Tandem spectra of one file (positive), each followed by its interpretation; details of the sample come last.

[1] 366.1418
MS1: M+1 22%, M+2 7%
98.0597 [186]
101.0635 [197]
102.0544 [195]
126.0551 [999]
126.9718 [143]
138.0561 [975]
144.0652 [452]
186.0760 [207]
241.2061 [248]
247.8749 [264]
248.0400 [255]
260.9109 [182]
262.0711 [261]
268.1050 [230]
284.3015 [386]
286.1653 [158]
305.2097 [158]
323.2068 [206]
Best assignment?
Ion formula C14H24NO10+; adduct and structure open. Class: Organooxygen compounds. Confidence 0.97. Retention time: 0.3 min.
Peak assignments: 268.1050 C9H18NO8+ (C5H6O2 lost); 262.0711 C13H12NO5+; 248.0400 C8H10NO8+; 186.0760 C8H12NO4+; 144.0652 C6H10NO3+; 138.0561 C7H8NO2+; 126.0551 C6H8NO2+; 102.0544 C4H8NO2+; 98.0597 C5H8NO+

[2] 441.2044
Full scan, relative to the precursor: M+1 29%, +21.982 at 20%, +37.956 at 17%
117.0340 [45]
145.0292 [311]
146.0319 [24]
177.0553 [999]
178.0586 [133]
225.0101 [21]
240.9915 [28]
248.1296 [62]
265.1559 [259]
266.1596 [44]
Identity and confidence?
[M+H]+, C24H28N2O6, COc1cc(C=CC(=O)NCCCCNC(=O)C=Cc2ccc(O)c(OC)c2)ccc1O, Diferuloyl putrescine [level 2]. Belongs to Benzenoids > Phenols. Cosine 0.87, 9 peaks. Retention time: 0.9 min.
Peak assignments: 265.1559 C14H21N2O3+; 248.1296 C14H18NO3+; 177.0553 C10H9O3+ feruloyl acylium; 145.0292 C9H5O2+; 117.0340 C8H5O+

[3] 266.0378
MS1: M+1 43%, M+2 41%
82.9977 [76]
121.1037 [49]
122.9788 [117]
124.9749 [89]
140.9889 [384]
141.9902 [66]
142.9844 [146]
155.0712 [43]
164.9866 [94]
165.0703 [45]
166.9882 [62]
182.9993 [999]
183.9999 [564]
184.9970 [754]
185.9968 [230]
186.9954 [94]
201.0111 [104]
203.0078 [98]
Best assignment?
No confident match or formula. Retention time: 0.8 min.

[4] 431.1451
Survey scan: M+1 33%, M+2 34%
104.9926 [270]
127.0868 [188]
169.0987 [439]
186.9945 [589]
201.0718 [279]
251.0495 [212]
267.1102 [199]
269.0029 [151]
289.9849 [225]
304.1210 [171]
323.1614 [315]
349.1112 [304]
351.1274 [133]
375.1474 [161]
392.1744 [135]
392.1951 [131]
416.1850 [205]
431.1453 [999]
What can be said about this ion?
No confident match or formula. Retention time: 0.5 min.

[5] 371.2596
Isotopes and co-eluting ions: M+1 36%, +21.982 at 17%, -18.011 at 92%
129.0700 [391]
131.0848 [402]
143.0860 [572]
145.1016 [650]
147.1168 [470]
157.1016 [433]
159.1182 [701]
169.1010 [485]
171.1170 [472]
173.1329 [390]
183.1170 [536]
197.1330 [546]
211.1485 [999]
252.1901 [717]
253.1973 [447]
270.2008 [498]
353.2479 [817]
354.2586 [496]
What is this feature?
Ion formula C24H35O3+; adduct and structure open. Class: Steroids and steroid derivatives. Confidence 1.00. Retention time: 0.6 min.
Peak assignments: 354.2586 C24H34O2+•; 353.2479 C24H33O2+ (H2O lost); 253.1973 C19H25+; 211.1485 C16H19+; 197.1330 C15H17+; 183.1170 C14H15+; 173.1329 C13H17+; 171.1170 C13H15+; 169.1010 C13H13+; 159.1182 C12H15+; 157.1016 C12H13+; 147.1168 C11H15+; 145.1016 C11H13+; 143.0860 C11H11+; 129.0700 C10H9+

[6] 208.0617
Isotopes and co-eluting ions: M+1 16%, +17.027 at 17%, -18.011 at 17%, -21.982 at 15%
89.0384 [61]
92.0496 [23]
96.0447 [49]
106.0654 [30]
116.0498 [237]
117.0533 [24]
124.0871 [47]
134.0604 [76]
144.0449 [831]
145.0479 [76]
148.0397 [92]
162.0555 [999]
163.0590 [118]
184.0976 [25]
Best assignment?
C10H10NO4+; most likely C10H9NO4 as [M+H]+. No structure assigned. Class: Indoles and derivatives. Confidence 0.99. Retention time: 0.4 min.
Candidates for C10H9NO4 [M+H]+, with the chance of each: 2-(7-hydroxy-2-oxo-1,3-dihydroindol-3-yl)acetic acid, O=C(O)CC1C(=O)Nc2c(O)cccc21 0.14; 2-(6-hydroxy-2-oxo-1,3-dihydroindol-3-yl)acetic acid, O=C(O)CC1C(=O)Nc2cc(O)ccc21 0.05; 2-(5-hydroxy-2-oxo-1,3-dihydroindol-3-yl)acetic acid, O=C(O)CC1C(=O)Nc2ccc(O)cc21 (in silico) 0.03; other 0.78
Peak assignments: 162.0555 C9H8NO2+ (CH2O2 lost); 148.0397 C8H6NO2+ (C2H4O2 lost); 144.0449 C9H6NO+ (CH2O2 + H2O lost); 134.0604 C8H8NO+ (C2H2O3 lost); 116.0498 C8H6N+ (C2H4O4 lost); 96.0447 C5H6NO+; 89.0384 C7H5+

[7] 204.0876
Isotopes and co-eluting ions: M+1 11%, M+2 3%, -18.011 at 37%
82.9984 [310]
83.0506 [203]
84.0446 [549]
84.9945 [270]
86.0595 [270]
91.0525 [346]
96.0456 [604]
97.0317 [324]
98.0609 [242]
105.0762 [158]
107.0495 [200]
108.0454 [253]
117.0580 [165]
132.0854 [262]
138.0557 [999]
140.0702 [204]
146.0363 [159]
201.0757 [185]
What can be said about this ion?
Ion formula C8H14NO5+; adduct and structure open. May be an in-source fragment. Confidence 0.95. Retention time: 0.4 min.
Peak assignments: 140.0702 C7H10NO2+ (CH2O2 + H2O lost); 138.0557 C7H8NO2+ (CH6O3 lost); 108.0454 C6H6NO+ (C2H8O4 lost); 107.0495 C7H7O+ (CH7NO4 lost); 98.0609 C5H8NO+; 96.0456 C5H6NO+; 86.0595 C4H8NO+; 84.0446 C4H6NO+; 82.9984 H3O5+

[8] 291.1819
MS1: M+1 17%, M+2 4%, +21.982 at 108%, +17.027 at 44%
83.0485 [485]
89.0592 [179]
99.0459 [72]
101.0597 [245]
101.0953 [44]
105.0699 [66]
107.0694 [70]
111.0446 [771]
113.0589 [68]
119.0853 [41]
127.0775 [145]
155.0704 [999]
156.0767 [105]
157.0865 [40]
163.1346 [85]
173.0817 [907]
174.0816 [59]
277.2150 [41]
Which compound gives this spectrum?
C14H27O6+; most likely C14H26O6 as [M+H]+. No structure assigned. Confidence 0.92. Retention time: 0.9 min.
Candidates for C14H26O6 [M+H]+, with the chance of each: 6-[2-(2-butoxyethoxy)ethoxy]-6-oxohexanoic acid, CCCCOCCOCCOC(=O)CCCCC(=O)O 0.46; other 0.54
Peak assignments: 173.0817 C8H13O4+; 157.0865 C8H13O3+; 155.0704 C8H11O3+; 119.0853 C9H11+; 111.0446 C6H7O2+; 105.0699 C8H9+; 101.0597 C5H9O2+; 89.0592 C4H9O2+; 83.0485 C5H7O+

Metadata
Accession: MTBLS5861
